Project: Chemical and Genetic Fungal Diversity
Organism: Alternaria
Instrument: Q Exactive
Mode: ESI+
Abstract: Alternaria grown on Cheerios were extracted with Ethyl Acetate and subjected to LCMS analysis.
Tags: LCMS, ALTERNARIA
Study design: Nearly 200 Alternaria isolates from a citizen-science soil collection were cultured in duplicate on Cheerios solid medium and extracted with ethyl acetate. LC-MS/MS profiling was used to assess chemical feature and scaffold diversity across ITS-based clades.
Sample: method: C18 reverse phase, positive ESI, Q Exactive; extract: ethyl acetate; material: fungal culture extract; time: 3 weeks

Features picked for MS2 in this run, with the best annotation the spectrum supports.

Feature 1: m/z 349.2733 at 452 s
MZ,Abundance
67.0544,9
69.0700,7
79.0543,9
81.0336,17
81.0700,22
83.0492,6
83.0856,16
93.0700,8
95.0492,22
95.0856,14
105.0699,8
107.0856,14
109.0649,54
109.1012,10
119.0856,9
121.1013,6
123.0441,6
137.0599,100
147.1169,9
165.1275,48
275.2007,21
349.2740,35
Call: Formula only (level 4): C22H36O3, [M+H]+.
Assigned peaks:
- 67.0544 C5H7+
- 69.0700 C5H9+
- 79.0543 C6H7+
- 81.0336 C5H5O+
- 81.0700 C6H9+
- 83.0492 C5H7O+
- 83.0856 C6H11+
- 93.0700 C7H9+
- 95.0492 C6H7O+
- 95.0856 C7H11+
- 105.0699 C8H9+
- 107.0856 C8H11+
- 109.0649 C7H9O+
- 109.1012 C8H13+
- 119.0856 C9H11+
- 123.0441 C7H7O2+
- 137.0599 C8H9O2+
- 147.1169 C11H15+
- 165.1275 C11H17O+ loss of C11H20O2
- 275.2007 C18H27O2+ loss of C4H10O
- 349.2740 C22H37O3+ (precursor)

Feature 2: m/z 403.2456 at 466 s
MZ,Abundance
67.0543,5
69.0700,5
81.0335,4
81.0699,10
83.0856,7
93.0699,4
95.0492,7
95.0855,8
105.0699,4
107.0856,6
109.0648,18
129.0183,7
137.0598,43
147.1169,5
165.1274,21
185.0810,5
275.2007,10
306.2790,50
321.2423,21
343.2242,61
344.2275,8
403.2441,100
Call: Likely formula C22H36O5 ([M+Na]+, ion C22H36NaO5+). Estimated probability 0.97.
Assigned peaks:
- 67.0543 C5H7+
- 69.0700 C5H9+
- 81.0335 C5H5O+
- 81.0699 C6H9+
- 83.0856 C6H11+
- 93.0699 C7H9+
- 95.0492 C6H7O+
- 95.0855 C7H11+
- 105.0699 C8H9+
- 107.0856 C8H11+
- 109.0648 C7H9O+
- 129.0183 C5H5O4+
- 137.0598 C8H9O2+
- 147.1169 C11H15+
- 165.1274 C11H17O+
- 185.0810 C9H13O4+
- 275.2007 C18H27O2+ loss of C4H9NaO3
- 321.2423 C20H33O3+ loss of C2H3NaO2
- 343.2242 C20H32NaO3+ loss of C2H4O2
- 403.2441 C22H36NaO5+ (precursor)

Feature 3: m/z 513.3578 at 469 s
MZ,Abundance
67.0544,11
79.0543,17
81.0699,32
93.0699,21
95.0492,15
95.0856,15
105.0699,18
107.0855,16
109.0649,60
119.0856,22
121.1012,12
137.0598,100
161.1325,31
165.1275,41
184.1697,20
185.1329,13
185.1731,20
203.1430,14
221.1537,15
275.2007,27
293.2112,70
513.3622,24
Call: Ion formula C32H49O5+; adduct and structure open. Estimated probability 0.98.
Assigned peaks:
- 67.0544 C5H7+
- 79.0543 C6H7+
- 81.0699 C6H9+
- 93.0699 C7H9+
- 95.0492 C6H7O+
- 95.0856 C7H11+
- 105.0699 C8H9+
- 107.0855 C8H11+
- 109.0649 C7H9O+
- 119.0856 C9H11+
- 137.0598 C8H9O2+
- 161.1325 C12H17+
- 165.1275 C11H17O+
- 185.1329 C14H17+
- 203.1430 C14H19O+
- 221.1537 C14H21O2+
- 275.2007 C18H27O2+
- 293.2112 C18H29O3+
- 513.3622 C32H49O5+ (precursor)
